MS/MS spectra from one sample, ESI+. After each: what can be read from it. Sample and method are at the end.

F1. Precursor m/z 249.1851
95.085 (0.15)[C7H11+ loss of C9H14O2] 107.086 (0.12)[C8H11+ loss of C8H14O2] 111.044 (0.12)[C6H7O2+ loss of C10H18] 119.086 (0.20)[C9H11+ loss of C7H14O2]
121.101 (0.14)[C9H13+ loss of C7H12O2] 133.101 (0.22)[C10H13+ loss of C6H12O2] 147.117 (0.21)[C11H15+ loss of C5H10O2] 161.133 (0.12)[C12H17+ loss of C4H8O2]
163.148 (0.10)[C12H19+ loss of C4H6O2] 173.133 (0.19)[C13H17+ loss of C3H8O2] 189.164 (0.33)[C14H21+ loss of C2H4O2] 191.143 (0.11)[C13H19O+ loss of C3H6O]
203.180 (0.14)[C15H23+ loss of CH2O2] 207.175 (0.24)[C14H23O+ loss of C2H2O] 213.164 (0.15)[C16H21+ loss of 2 H2O] 231.140 (0.14)
231.175 (0.52)[C16H23O+ loss of H2O] 249.185 (1.00)[precursor]
Identity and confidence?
Composition C16H25O2+; not identified further. Class: Prenol lipids. Confidence 1.00. Retention 8.1 min.

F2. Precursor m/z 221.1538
81.070 (0.16)[C6H9+ loss of C8H12O2] 90.977 (0.30) 93.070 (0.16)[C7H9+ loss of C7H12O2] 95.086 (0.20)[C7H11+ loss of C7H10O2]
107.086 (0.15)[C8H11+ loss of C6H10O2] 119.086 (0.28)[C9H11+ loss of C5H10O2] 121.102 (0.15)[C9H13+ loss of C5H8O2] 123.081 (0.47)[C8H11O+ loss of C6H10O]
133.101 (0.19)[C10H13+ loss of C4H8O2] 135.117 (0.16)[C10H15+ loss of C4H6O2] 137.096 (0.28)[C9H13O+ loss of C5H8O] 161.097 (0.14)[C11H13O+ loss of C3H8O]
161.132 (0.12)[C12H17+ loss of C2H4O2] 175.148 (0.48)[C13H19+ loss of CH2O2] 185.132 (0.32)[C14H17+ loss of 2 H2O] 193.159 (0.31)[C13H21O+ loss of CO]
203.143 (0.28)[C14H19O+ loss of H2O] 221.154 (1.00)[precursor]
Annotation?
Composition C14H21O2+; not identified further. Confidence 1.00. Retention 8.1 min.

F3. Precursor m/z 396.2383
83.049 (1.00)[C5H7O+] 95.049 (0.15)[C6H7O+] 95.086 (0.20)[C7H11+] 107.086 (0.14)[C8H11+]
109.101 (0.07)[C8H13+] 115.076 (0.16)[C6H11O2+] 121.101 (0.14)[C9H13+] 123.081 (0.15)[C8H11O+]
137.096 (0.07)[C9H13O+] 139.112 (0.18)[C9H15O+] 140.107 (0.10)[C8H14NO+] 143.071 (0.10)[C7H11O3+]
163.111 (0.11)[C11H15O+] 165.091 (0.36)[C10H13O2+] 179.143 (0.38)[C12H19O+] 360.217 (0.09)[C21H30NO4+ loss of 2 H2O]
378.229 (0.13) 396.241 (0.24)[precursor]
What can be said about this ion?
Composition C21H34NO6+; not identified further. Confidence 1.00. Retention 8.1 min.

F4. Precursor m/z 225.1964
81.070 (0.08)[C6H9+ loss of C7H16N2O] 93.070 (0.05)[C7H9+ loss of C6H16N2O] 95.086 (0.09)[C7H11+ loss of C6H14N2O] 96.081 (0.05)[C6H10N+ loss of C7H15NO]
107.086 (0.08)[C8H11+ loss of C5H14N2O] 109.102 (0.04) 110.097 (0.07)[C7H12N+ loss of C6H13NO] 113.964 (0.06)
121.101 (0.07)[C9H13+ loss of C4H12N2O] 124.112 (0.13)[C8H14N+ loss of C5H11NO] 138.128 (0.08)[C9H16N+ loss of C4H9NO] 141.959 (0.06)
142.962 (0.04) 163.148 (0.08)[C12H19+ loss of CH6N2O] 180.175 (1.00)[C12H22N+ loss of CH3NO] 190.159 (0.04)[C13H20N+ loss of H2O + NH3]
208.170 (0.24)[C13H22NO+ loss of NH3] 225.196 (0.10)[precursor]
Best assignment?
Composition C13H25N2O+; not identified further. Confidence 0.98. Retention 8.2 min.

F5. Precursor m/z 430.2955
81.034 (0.09)[C5H5O+] 81.070 (0.07)[C6H9+] 93.070 (0.11)[C7H9+] 94.065 (0.05)[C6H8N+]
95.049 (0.12)[C6H7O+] 95.086 (0.05)[C7H11+] 96.081 (0.80)[C6H10N+] 107.086 (0.09)[C8H11+]
109.065 (0.15)[C7H9O+] 109.101 (0.07)[C8H13+] 112.076 (0.72)[C6H10NO+] 119.086 (0.07)[C9H11+]
121.065 (0.09)[C8H9O+] 121.101 (0.07)[C9H13+] 124.076 (0.08)[C7H10NO+] 126.091 (0.06)[C7H12NO+]
145.101 (0.06)[C11H13+] 430.296 (1.00)[precursor]
Identity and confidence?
Composition C26H40NO4+; not identified further. Confidence 1.00. Retention 8.2 min.

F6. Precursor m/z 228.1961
81.070 (0.39)[C6H9+ loss of C7H17NO2] 83.086 (0.36)[C6H11+ loss of C7H15NO2] 93.070 (0.12)[C7H9+ loss of C6H17NO2] 95.086 (1.00)[C7H11+ loss of C6H15NO2]
97.065 (0.10)[C6H9O+ loss of C7H17NO] 97.101 (0.31)[C7H13+ loss of C6H13NO2] 109.101 (0.65)[C8H13+ loss of C5H13NO2] 111.081 (0.12)[C7H11O+ loss of C6H15NO]
119.086 (0.21)[C9H11+ loss of C4H15NO2] 133.101 (0.25)[C10H13+ loss of C3H13NO2] 135.117 (0.09)[C10H15+ loss of C3H11NO2] 137.096 (0.10)
147.117 (0.15)[C11H15+ loss of C2H11NO2] 151.148 (0.13)[C11H19+ loss of C2H7NO2] 175.148 (0.91)[C13H19+ loss of 2 H2O + NH3] 193.159 (0.43)[C13H21O+ loss of H2O + NH3]
211.170 (0.14)[C13H23O2+ loss of NH3] 228.196 (0.21)[precursor]
Identity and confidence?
Composition C13H26NO2+; not identified further. Confidence 1.00. Retention 8.2 min.

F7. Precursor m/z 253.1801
81.070 (0.21)[C6H9+ loss of C9H16O3] 93.070 (0.18)[C7H9+ loss of C8H16O3] 95.049 (0.31)[C6H7O+ loss of C9H18O2] 95.086 (0.27)[C7H11+ loss of C8H14O3]
107.086 (0.20)[C8H11+ loss of C7H14O3] 109.065 (0.17)[C7H9O+ loss of C8H16O2] 119.086 (0.21)[C9H11+ loss of C6H14O3] 121.101 (0.18)[C9H13+ loss of C6H12O3]
133.101 (0.18)[C10H13+ loss of C5H12O3] 137.096 (0.17)[C9H13O+ loss of C6H12O2] 149.096 (0.21)[C10H13O+ loss of C5H12O2] 175.112 (0.18)[C12H15O+ loss of C3H10O2]
181.122 (0.17)[C11H17O2+ loss of C4H8O] 193.122 (0.30)[C12H17O2+ loss of C3H8O] 221.117 (0.55) 235.134 (0.19)
235.170 (0.99)[C15H23O2+ loss of H2O] 253.180 (1.00)[precursor]
Identity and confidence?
C15H25O3+; most likely C15H24O3 as [M+H]+. No structure assigned. Confidence 0.94. Retention 8.2 min.
Possible structures for C15H24O3 [M+H]+ (probability): 0.06 9-(3,5-dimethylfuran-2-yl)-nonanoic acid, Cc1cc(C)c(CCCCCCCCC(=O)O)o1; 0.04 3-Methyl-5-propyl-2-furanheptanoic acid, CCCc1cc(C)c(CCCCCCC(=O)O)o1; 0.90 none of these

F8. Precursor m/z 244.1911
81.070 (0.06)[C6H9+ loss of C7H17NO3] 83.086 (0.09)[C6H11+ loss of C7H15NO3] 93.070 (0.06)[C7H9+ loss of C6H17NO3] 107.086 (0.08)[C8H11+ loss of C5H15NO3]
109.065 (0.07)[C7H9O+ loss of C6H17NO2] 125.096 (0.07)[C8H13O+ loss of C5H13NO2] 135.117 (0.06)[C10H15+ loss of C3H11NO3] 137.096 (0.07)
142.123 (0.06)[C8H16NO+ loss of C5H10O2] 149.133 (0.27)[C11H17+ loss of C2H9NO3] 166.159 (0.20)[C11H20N+ loss of C2H6O3] 167.143 (0.14)[C11H19O+ loss of C2H7NO2]
191.143 (0.06)[C13H19O+ loss of 2 H2O + NH3] 194.154 (0.11)[C12H20NO+ loss of CH6O2] 209.154 (0.30)[C13H21O2+ loss of H2O + NH3] 212.165 (1.00)[C12H22NO2+ loss of CH4O]
227.165 (0.12)[C13H23O3+ loss of NH3] 244.189 (0.06)[precursor]
What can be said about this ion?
Composition C13H26NO3+; not identified further. Confidence 1.00. Retention 8.3 min.

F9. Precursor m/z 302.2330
81.070 (0.12)[C6H9+] 95.086 (0.72)[C7H11+] 97.101 (0.16)[C7H13+] 107.086 (0.12)[C8H11+ loss of C8H21NO4]
109.101 (0.39)[C8H13+ loss of C8H19NO4] 121.101 (0.27)[C9H13+ loss of C7H19NO4] 123.081 (0.14)[C8H11O+ loss of C8H21NO3] 125.096 (0.42)[C8H13O+ loss of C8H19NO3]
139.112 (0.11)[C9H15O+ loss of C7H17NO3] 171.102 (0.22)[C9H15O3+ loss of C7H17NO] 189.112 (0.63)[C9H17O4+ loss of C7H15N] 189.164 (0.09)[C14H21+ loss of C2H11NO4]
203.180 (1.00)[C15H23+ loss of CH9NO4] 207.175 (0.18)[C14H23O+ loss of C2H9NO3] 221.190 (0.15)[C15H25O+ loss of CH7NO3] 231.175 (0.10)[C16H23O+ loss of H9NO3]
249.185 (0.32)[C16H25O2+ loss of 2 H2O + NH3] 267.196 (0.33)[C16H27O3+ loss of H2O + NH3]
Which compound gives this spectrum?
Composition C16H32NO4+; not identified further. Confidence 1.00. Retention 8.3 min.

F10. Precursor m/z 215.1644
79.055 (0.09)[C6H7+ loss of C6H16O3] 81.070 (0.34)[C6H9+ loss of C6H14O3] 83.086 (0.10)[C6H11+ loss of C6H12O3] 85.065 (0.10)[C5H9O+ loss of C7H14O2]
95.086 (1.00)[C7H11+ loss of C5H12O3] 97.101 (0.20)[C7H13+ loss of C5H10O3] 105.070 (0.10)[C8H9+ loss of C4H14O3] 107.086 (0.30)[C8H11+ loss of C4H12O3]
109.101 (0.37)[C8H13+ loss of C4H10O3] 119.086 (0.16)[C9H11+ loss of C3H12O3] 121.101 (0.13)[C9H13+ loss of C3H10O3] 133.101 (0.15)[C10H13+ loss of C2H10O3]
151.148 (0.46) 161.133 (0.74)[C12H17+ loss of 3 H2O] 169.159 (0.15) 179.143 (0.18)[C12H19O+ loss of 2 H2O]
197.154 (0.19) 215.164 (0.96)[precursor]
What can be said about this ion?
Level 3: related to the [M+H]+ ion of 3-Hydroxydecanoic acid, CCCCCCCC(O)CC(=O)O, with +C2H2 (+26.0157 Da). 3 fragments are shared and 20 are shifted. Ion C12H23O3+, neutral C12H22O3. The scaffold is a hypothesis. Retention 8.4 min.

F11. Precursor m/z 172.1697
109.101 (0.01)[C8H13+ loss of C2H9NO] 116.107 (0.14)[C6H14NO+ loss of C4H8] 130.159 (0.16)[C8H20N+ loss of C2H2O] 130.967 (0.02)
148.977 (0.01) 172.170 (1.00)[precursor]
What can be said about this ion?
C10H22NO+; most likely C10H21NO as [M+H]+. No structure assigned. Confidence 0.98. Retention 8.4 min.
Possible structures for C10H21NO [M+H]+ (probability): 0.17 N,N-Dibutylacetamide, CCCCN(CCCC)C(C)=O; 0.83 none of these

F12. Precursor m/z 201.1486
81.070 (0.36)[C6H9+ loss of C5H12O3] 83.086 (0.18)[C6H11+ loss of C5H10O3] 93.070 (0.14)[C7H9+ loss of C4H12O3] 95.086 (0.08)[C7H11+ loss of C4H10O3]
97.101 (0.05)[C7H13+ loss of C4H8O3] 109.101 (0.08)[C8H13+ loss of C3H8O3] 111.081 (0.07)[C7H11O+ loss of C4H10O2] 115.979 (0.08)
123.117 (1.00)[C9H15+ loss of C2H6O3] 131.974 (0.24) 133.101 (0.35)[C10H13+ loss of CH8O3] 141.128 (0.05)[C9H17O+ loss of C2H4O2]
151.112 (0.11)[C10H15O+ loss of CH6O2] 155.143 (0.04)[C10H19O+ loss of CH2O2] 159.970 (0.09) 169.122 (0.15)[C10H17O2+ loss of CH4O]
177.980 (0.04) 187.133 (0.45)[C10H19O3+ loss of CH2]
Which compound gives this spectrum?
C11H21O3+; most likely C11H20O3 as [M+H]+. No structure assigned. Confidence 0.98. Retention 8.4 min.
Possible structures for C11H20O3 [M+H]+ (probability): 0.43 Methyl 9-oxodecanoate, COC(=O)CCCCCCCC(C)=O; 0.05 methyl (2S,4S,6R)-2,4,6-trimethyl-7-oxoheptanoate, COC(=O)C(C)CC(C)CC(C)C=O; 0.52 none of these

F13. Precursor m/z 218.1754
81.070 (0.07)[C6H9+ loss of C5H15NO3] 83.086 (0.03) 95.086 (0.03) 100.076 (0.14)[C5H10NO+ loss of C6H14O2]
118.086 (0.07)[C5H12NO2+ loss of C6H12O] 123.117 (0.25)[C9H15+ loss of C2H9NO3] 128.951 (0.05) 133.101 (0.09)[C10H13+ loss of CH11NO3]
141.128 (0.09)[C9H17O+ loss of C2H7NO2] 151.112 (0.03) 156.139 (1.00)[C9H18NO+ loss of C2H6O2] 169.123 (0.09)[C10H17O2+ loss of CH7NO]
174.149 (0.29)[C9H20NO2+ loss of C2H4O] 176.972 (0.15) 187.133 (0.33)[C10H19O3+ loss of CH5N] 200.164 (0.03)
201.148 (0.06)[C11H21O3+ loss of NH3] 218.175 (0.11)[precursor]
What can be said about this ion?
Composition C11H24NO3+; not identified further. Confidence 0.98. Retention 8.5 min.

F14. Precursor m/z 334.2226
81.070 (0.08)[C6H9+] 83.049 (0.14)[C5H7O+] 93.070 (0.05)[C7H9+] 95.085 (0.06)[C7H11+]
97.065 (0.08)[C6H9O+] 101.060 (0.60)[C5H9O2+] 107.086 (0.09)[C8H11+] 109.101 (0.04)[C8H13+]
111.044 (1.00)[C6H7O2+] 111.080 (0.03) 129.055 (0.69)[C6H9O3+] 135.117 (0.39)[C10H15+ loss of C6H17NO6]
147.065 (0.36)[C6H11O4+ loss of C10H21NO2] 153.128 (0.71)[C10H17O+ loss of C6H15NO5] 171.138 (0.63)[C10H19O2+ loss of C6H13NO4] 281.175 (0.34)[C16H25O4+ loss of 2 H2O + NH3]
299.186 (0.38)[C16H27O5+ loss of H2O + NH3] 317.198 (0.11)
Annotation?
C16H32NO6+; most likely C16H28O6 as [M+NH4]+. No structure assigned. Confidence 0.99. Retention 8.5 min.
Possible structures for C16H28O6 [M+NH4]+ (probability): 0.17 O=C(O)CCCCCCCCCOC(=O)CCCCC(=O)O (in silico); 0.83 none of these

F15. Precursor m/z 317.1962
81.070 (0.09)[C6H9+] 83.049 (0.13)[C5H7O+] 83.086 (0.03) 93.070 (0.09)[C7H9+]
95.086 (0.09)[C7H11+] 97.065 (0.09)[C6H9O+] 101.060 (0.67)[C5H9O2+] 107.086 (0.09)[C8H11+]
109.101 (0.05)[C8H13+] 111.044 (1.00)[C6H7O2+] 111.081 (0.03) 129.055 (0.61)[C6H9O3+ loss of C10H20O3]
135.117 (0.42)[C10H15+ loss of C6H14O6] 147.065 (0.33)[C6H11O4+ loss of C10H18O2] 153.128 (0.60)[C10H17O+ loss of C6H12O5] 171.138 (0.42)[C10H19O2+ loss of C6H10O4]
281.175 (0.19)[C16H25O4+ loss of 2 H2O] 299.186 (0.09)[C16H27O5+ loss of H2O]
What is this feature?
C16H29O6+; most likely C16H28O6 as [M+H]+. No structure assigned. Confidence 0.97. Retention 8.5 min.

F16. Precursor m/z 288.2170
93.070 (0.05)[C7H9+ loss of C8H21NO4] 95.086 (0.08)[C7H11+ loss of C8H19NO4] 97.065 (0.07)[C6H9O+ loss of C9H21NO3] 99.044 (0.16)[C5H7O2+ loss of C10H23NO2]
99.080 (0.05)[C6H11O+ loss of C9H19NO3] 106.086 (0.15) 107.086 (0.05)[C8H11+ loss of C7H19NO4] 111.080 (0.05)[C7H11O+ loss of C8H19NO3]
133.101 (0.05)[C10H13+ loss of C5H17NO4] 135.117 (0.05)[C10H15+ loss of C5H15NO4] 149.133 (0.05)[C11H17+ loss of C4H13NO4] 175.148 (0.07)[C13H19+ loss of C2H11NO4]
189.164 (0.11)[C14H21+ loss of CH9NO4] 207.174 (0.05)[C14H23O+ loss of CH7NO3] 225.185 (0.40)[C14H25O2+ loss of CH5NO2] 235.170 (0.11)[C15H23O2+ loss of 2 H2O + NH3]
253.180 (1.00)[C15H25O3+ loss of H2O + NH3] 271.190 (0.05)[C15H27O4+ loss of NH3]
Identity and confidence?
Composition C15H30NO4+; not identified further. Confidence 1.00. Retention 8.5 min.

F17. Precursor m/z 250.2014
99.117 (0.10)[C7H15+ loss of C5H13NO4] 127.112 (0.02) 171.138 (1.00)[C10H19O2+ loss of C2H9NO2] 173.096 (0.05)
191.107 (0.03) 208.944 (0.03) 226.955 (0.03) 233.175 (0.08)[C12H25O4+ loss of NH3]
Which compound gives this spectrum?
Composition C12H28NO4+; not identified further. Confidence 0.95. Retention 8.5 min.
Possible structures for C12H24O4 [M+NH4]+ (probability): 0.26 2-(2-hydroxyethoxy)ethyl octanoate, CCCCCCCC(=O)OCCOCCO; 0.09 2-(2-hydroxyethoxy)ethyl 6-methylheptanoate, CC(C)CCCCC(=O)OCCOCCO; 0.65 none of these

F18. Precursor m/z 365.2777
93.070 (0.01) 95.086 (0.01) 109.101 (0.01) 121.101 (0.01)
125.096 (0.01) 126.053 (0.35)[C4H9NNaO2+] 240.233 (0.20)[C15H30NO+ loss of C4H8NNaO2] 262.214 (0.33)[C15H29NNaO+ loss of C4H9NO2]
283.121 (0.02) 301.133 (0.05) 307.272 (0.44)[C17H36N2NaO+ loss of C2H2O2] 319.144 (0.03)
321.288 (0.01) 365.277 (1.00)[precursor]
Best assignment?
[M+Na]+ of C19H38N2O3: Lauramidopropyl betaine, CCCCCCCCCCCC(=O)NCCC[N+](C)(C)CC(=O)[O-], or an isomer much like it. Confidence 0.93. Retention 8.6 min.
Possible structures for C19H38N2O3 [M+Na]+ (probability): 0.93 Lauramidopropyl betaine, CCCCCCCCCCCC(=O)NCCC[N+](C)(C)CC(=O)[O-]; 0.07 none of these

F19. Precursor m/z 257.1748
81.070 (0.11)[C6H9+ loss of C8H16O4] 93.070 (0.11)[C7H9+ loss of C7H16O4] 95.086 (0.18)[C7H11+ loss of C7H14O4] 109.101 (0.14)[C8H13+ loss of C6H12O4]
119.086 (0.24)[C9H11+ loss of C5H14O4] 121.101 (0.10)[C9H13+ loss of C5H12O4] 123.081 (0.10)[C8H11O+ loss of C6H14O3] 133.101 (0.12)[C10H13+ loss of C4H12O4]
137.096 (0.14)[C9H13O+ loss of C5H12O3] 147.117 (0.10)[C11H15+ loss of C3H10O4] 175.148 (0.54)[C13H19+ loss of CH6O4] 185.133 (0.12)[C14H17+ loss of H8O4]
193.159 (0.27)[C13H21O+ loss of CH2O2 + H2O] 203.143 (0.16)[C14H19O+ loss of 3 H2O] 221.154 (0.24)[C14H21O2+ loss of 2 H2O] 225.149 (0.13)[C13H21O3+ loss of CH4O]
239.164 (0.17)[C14H23O3+ loss of H2O] 257.175 (1.00)[precursor]
What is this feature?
Composition C14H25O4+; not identified further. Confidence 1.00. Retention 8.6 min.

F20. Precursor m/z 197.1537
81.070 (0.50)[C6H9+ loss of C6H12O2] 83.086 (0.13)[C6H11+ loss of C6H10O2] 85.065 (0.17)[C5H9O+ loss of C7H12O] 91.054 (0.07)[C7H7+ loss of C5H14O2]
93.070 (0.08)[C7H9+ loss of C5H12O2] 95.086 (1.00)[C7H11+ loss of C5H10O2] 97.065 (0.15)[C6H9O+ loss of C6H12O] 105.070 (0.08)[C8H9+ loss of C4H12O2]
109.101 (0.22)[C8H13+ loss of C4H8O2] 119.086 (0.16)[C9H11+ loss of C3H10O2] 123.081 (0.08)[C8H11O+ loss of C4H10O] 133.101 (0.14)[C10H13+ loss of C2H8O2]
135.117 (0.10)[C10H15+ loss of C2H6O2] 137.133 (0.10)[C10H17+ loss of C2H4O2] 151.148 (0.13) 161.133 (0.32)[C12H17+ loss of 2 H2O]
179.143 (0.22)[C12H19O+ loss of H2O] 197.154 (0.21)[precursor]
Best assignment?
Level 3: related to the [M+H-H2O]+ ion of 10-Hydroxydecanoic acid, O=C(O)CCCCCCCCCO, with +C2H2 (+26.0157 Da). 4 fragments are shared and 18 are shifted. That gives C12H21O2+. Probably C2H2 more (two carbons and a double bond); the site is not known. The formula is firmer than the structure. Retention 8.6 min.

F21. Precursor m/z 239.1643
81.070 (0.45)[C6H9+ loss of C8H14O3] 83.086 (0.24)[C6H11+ loss of C8H12O3] 91.054 (0.28)[C7H7+ loss of C7H16O3] 93.070 (0.44)[C7H9+ loss of C7H14O3]
95.086 (0.73)[C7H11+ loss of C7H12O3] 107.086 (0.27)[C8H11+ loss of C6H12O3] 109.101 (0.54)[C8H13+ loss of C6H10O3] 119.086 (0.84)[C9H11+ loss of C5H12O3]
121.101 (0.32)[C9H13+ loss of C5H10O3] 123.081 (0.49)[C8H11O+ loss of C6H12O2] 133.101 (0.45)[C10H13+ loss of C4H10O3] 137.096 (0.42)[C9H13O+ loss of C5H10O2]
147.117 (0.25)[C11H15+ loss of C3H8O3] 175.148 (1.00)[C13H19+ loss of CH2O2 + H2O] 193.159 (0.44)[C13H21O+ loss of CH2O2] 203.143 (0.33)[C14H19O+ loss of 2 H2O]
221.154 (0.49)[C14H21O2+ loss of H2O] 239.164 (0.23)[precursor]
What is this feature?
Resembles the [M+H-H2O]+ spectrum of Brassylic acid (O=C(O)CCCCCCCCCCCC(=O)O, m/z 227.1642); the precursor differs by +C. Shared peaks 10, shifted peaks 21. Ion formula C14H23O3+. The formula is firmer than the structure. Co-elutes with F19, which gives this ion as a fragment: possibly formed in the source. Retention 8.6 min.

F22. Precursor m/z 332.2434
81.070 (0.26)[C6H9+] 95.086 (0.26)[C7H11+] 109.101 (0.22)[C8H13+] 121.101 (0.13)[C9H13+]
123.117 (0.15)[C9H15+] 133.102 (0.10)[C10H13+ loss of C7H21NO5] 135.117 (0.11)[C10H15+ loss of C7H19NO5] 139.076 (0.16)[C8H11O2+ loss of C9H23NO3]
151.112 (0.10)[C10H15O+ loss of C7H19NO4] 153.091 (0.11)[C9H13O2+ loss of C8H21NO3] 167.107 (0.13)[C10H15O2+ loss of C7H19NO3] 215.180 (0.33)[C16H23+ loss of CH11NO5]
233.190 (0.27)[C16H25O+ loss of CH9NO4] 251.201 (1.00)[C16H27O2+ loss of CH7NO3] 261.185 (0.29)[C17H25O2+ loss of H9NO3] 279.196 (0.76)[C17H27O3+ loss of 2 H2O + NH3]
297.206 (0.48)[C17H29O4+ loss of H2O + NH3] 314.212 (0.09)
Annotation?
Composition C17H34NO5+; not identified further. Confidence 1.00. Retention 8.6 min.

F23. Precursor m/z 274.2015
81.070 (0.03)[C6H9+ loss of C8H19NO4] 93.070 (0.03)[C7H9+ loss of C7H19NO4] 95.086 (0.05)[C7H11+ loss of C7H17NO4] 109.101 (0.05)[C8H13+ loss of C6H15NO4]
119.086 (0.08)[C9H11+ loss of C5H17NO4] 121.101 (0.04)[C9H13+ loss of C5H15NO4] 123.081 (0.04)[C8H11O+ loss of C6H17NO3] 133.101 (0.05)[C10H13+ loss of C4H15NO4]
137.096 (0.05)[C9H13O+ loss of C5H15NO3] 151.148 (0.03)[C11H19+ loss of C3H9NO4] 175.148 (0.24)[C13H19+ loss of CH9NO4] 185.133 (0.05)[C14H17+ loss of H11NO4]
193.159 (0.14)[C13H21O+ loss of CH7NO3] 203.143 (0.06)[C14H19O+ loss of H9NO3] 221.154 (0.13)[C14H21O2+ loss of 2 H2O + NH3] 225.149 (0.03)
239.164 (0.17)[C14H23O3+ loss of H2O + NH3] 257.175 (1.00)[C14H25O4+ loss of NH3]
What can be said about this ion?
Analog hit: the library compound | NC(CCCCCC(=O)O)CCCCC(=O)O | [M+H]+ | delta +28.0313 | +C2H4. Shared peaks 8, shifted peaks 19. Ion C14H28NO4+, neutral C14H27NO4. The formula is firmer than the structure. Retention 8.6 min.

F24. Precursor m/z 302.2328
81.070 (0.14)[C6H9+] 95.086 (0.24)[C7H11+] 97.065 (0.37)[C6H9O+] 99.044 (0.82)[C5H7O2+]
107.086 (0.20)[C8H11+ loss of C8H21NO4] 109.101 (0.25)[C8H13+ loss of C8H19NO4] 113.060 (0.19)[C6H9O2+ loss of C10H23NO2] 121.101 (0.26)[C9H13+ loss of C7H19NO4]
123.081 (0.15)[C8H11O+ loss of C8H21NO3] 125.096 (0.16)[C8H13O+ loss of C8H19NO3] 127.075 (0.14)[C7H11O2+ loss of C9H21NO2] 151.112 (0.17)[C10H15O+ loss of C6H17NO3]
157.086 (0.45)[C8H13O3+ loss of C8H19NO] 167.107 (0.28) 175.096 (0.15)[C8H15O4+ loss of C8H17N] 203.180 (0.16)[C15H23+ loss of CH9NO4]
249.185 (0.39)[C16H25O2+ loss of 2 H2O + NH3] 267.196 (1.00)[C16H27O3+ loss of H2O + NH3]
Which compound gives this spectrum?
C16H32NO4+; most likely C16H28O4 as [M+NH4]+. No structure assigned. Confidence 0.94. Retention 8.6 min.

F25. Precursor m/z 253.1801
81.070 (0.20)[C6H9+ loss of C9H16O3] 93.070 (0.13)[C7H9+ loss of C8H16O3] 95.086 (0.32)[C7H11+ loss of C8H14O3] 107.086 (0.21)[C8H11+ loss of C7H14O3]
109.101 (0.16)[C8H13+ loss of C7H12O3] 119.086 (0.26)[C9H11+ loss of C6H14O3] 121.101 (0.19)[C9H13+ loss of C6H12O3] 133.101 (0.22)[C10H13+ loss of C5H12O3]
135.117 (0.33)[C10H15+ loss of C5H10O3] 147.117 (0.21)[C11H15+ loss of C4H10O3] 175.149 (0.13)[C13H19+ loss of C2H6O3] 189.164 (0.35)[C14H21+ loss of CH2O2 + H2O]
207.174 (0.14)[C14H23O+ loss of CH2O2] 217.159 (0.12)[C15H21O+ loss of 2 H2O] 225.185 (0.67)[C14H25O2+ loss of CO] 235.133 (0.46)
235.170 (0.41)[C15H23O2+ loss of H2O] 253.180 (1.00)[precursor]
Identity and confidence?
Composition C15H25O3+; not identified further. Confidence 1.00. Retention 8.7 min.

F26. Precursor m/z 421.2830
80.050 (0.07)[C5H6N+] 81.070 (0.04)[C6H9+] 91.054 (0.04)[C7H7+] 93.070 (0.04)[C7H9+]
94.065 (0.30)[C6H8N+] 95.086 (0.03)[C7H11+] 96.081 (0.03)[C6H10N+] 105.070 (0.03)[C8H9+]
109.101 (0.02)[C8H13+] 119.086 (0.07)[C9H11+] 133.101 (0.04)[C10H13+] 142.026 (0.11)[C2H9NO4P+]
245.227 (0.07)[C18H29+ loss of C2H13N2O5P] 262.253 (1.00)[C18H32N+ loss of C2H10NO5P] 280.264 (0.13)[C18H34NO+ loss of C2H8NO4P] 360.231 (0.05)[C18H35NO4P+ loss of C2H7NO]
378.239 (0.02) 386.246 (0.03)[C20H37NO4P+ loss of H2O + NH3]
What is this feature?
Level 3: related to the [M+H]+ ion of Sphingosyl PE (d18:1), CCCCCCCCCCCCCC=CC(O)C(N)COP(=O)([O-])OCC[NH3+], with -H2 (-2.0157 Da). 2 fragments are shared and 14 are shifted. Formula C20H41N2O5P, [M+H]+. The scaffold is a hypothesis. Retention 8.7 min.

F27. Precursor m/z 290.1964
81.070 (0.14)[C6H9+] 83.049 (0.32)[C5H7O+] 85.065 (0.86)[C5H9O+] 93.070 (0.17)[C7H9+ loss of C7H19NO5]
95.086 (0.44)[C7H11+ loss of C7H17NO5] 97.065 (0.23)[C6H9O+ loss of C8H19NO4] 98.073 (0.32) 99.044 (0.12)[C5H7O2+ loss of C9H21NO3]
99.081 (0.29)[C6H11O+ loss of C8H17NO4] 101.060 (0.14)[C5H9O2+ loss of C9H19NO3] 121.101 (1.00)[C9H13+ loss of C5H15NO5] 123.081 (0.13)[C8H11O+ loss of C6H17NO4]
123.117 (0.12)[C9H15+ loss of C5H13NO5] 125.096 (0.10)[C8H13O+ loss of C6H15NO4] 139.112 (0.40)[C9H15O+ loss of C5H13NO4] 141.091 (0.10)[C8H13O2+ loss of C6H15NO3]
153.128 (0.42)[C10H17O+ loss of C4H11NO4] 273.171 (0.11)
What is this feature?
Composition C14H28NO5+; not identified further. Confidence 0.99. Retention 8.7 min.

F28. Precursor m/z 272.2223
81.070 (0.07)[C6H9+ loss of C9H21NO3] 83.086 (0.04) 95.086 (0.11)[C7H11+ loss of C8H19NO3] 97.101 (0.04)[C7H13+ loss of C8H17NO3]
107.086 (0.03) 109.101 (0.09)[C8H13+ loss of C7H17NO3] 121.101 (0.07)[C9H13+ loss of C6H17NO3] 135.117 (0.07)[C10H15+ loss of C5H15NO3]
138.128 (0.05)[C9H16N+ loss of C6H14O3] 152.144 (0.07)[C10H18N+ loss of C5H12O3] 166.159 (0.04)[C11H20N+ loss of C4H10O3] 191.180 (0.08)[C14H23+ loss of CH7NO3]
208.206 (0.18)[C14H26N+ loss of CH2O2 + H2O] 209.190 (0.04) 218.191 (0.03) 226.217 (0.04)[C14H28NO+ loss of CH2O2]
236.201 (0.11)[C15H26NO+ loss of 2 H2O] 254.212 (1.00)[C15H28NO2+ loss of H2O]
What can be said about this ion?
C15H30NO3+; most likely C15H29NO3 as [M+H]+. No structure assigned. Confidence 0.98. Retention 8.8 min.
Possible structures for C15H29NO3 [M+H]+ (probability): 0.16 15-amino-15-oxopentadecanoic acid, NC(=O)CCCCCCCCCCCCCC(=O)O (in silico); 0.84 none of these

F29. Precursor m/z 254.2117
81.070 (0.15)[C6H9+ loss of C9H19NO2] 83.086 (0.09)[C6H11+ loss of C9H17NO2] 95.086 (0.25)[C7H11+ loss of C8H17NO2] 97.101 (0.09)[C7H13+ loss of C8H15NO2]
107.086 (0.08)[C8H11+ loss of C7H17NO2] 109.101 (0.18)[C8H13+ loss of C7H15NO2] 121.101 (0.14)[C9H13+ loss of C6H15NO2] 135.117 (0.16)[C10H15+ loss of C5H13NO2]
138.128 (0.12)[C9H16N+ loss of C6H12O2] 152.143 (0.15)[C10H18N+ loss of C5H10O2] 166.159 (0.09)[C11H20N+ loss of C4H8O2] 191.180 (0.13)[C14H23+ loss of CH5NO2]
198.081 (0.12) 208.206 (0.36)[C14H26N+ loss of CH2O2] 209.191 (0.07)[C14H25O+ loss of CH3NO] 218.191 (0.07)[C15H24N+ loss of 2 H2O]
236.201 (0.16)[C15H26NO+ loss of H2O] 254.212 (1.00)[precursor]
Annotation?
Composition C15H28NO2+; not identified further. Confidence 0.99. Retention 8.8 min.

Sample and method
Source given for the study: environmental samples
Mass spectrometer: Q Exactive
Preparation in this study: Seawater (200 L) filtered, acidified, solid phase extracted (PPL), eluted; analysed by LC-MS/MS in positive mode, data-dependent acquisition, Q Exactive.
Study design: An inter-laboratory comparison of LC-MS/MS analysis of a surface dissolved organic matter (DOM) sample from a pier seawater collection, extracted by solid phase extraction. The runs compare different sample amounts or elution preparations of the same DOM extract.
Run details: extract: solid phase extraction (PPL); setting: pier surface seawater; material: surface seawater dissolved organic matter
Project: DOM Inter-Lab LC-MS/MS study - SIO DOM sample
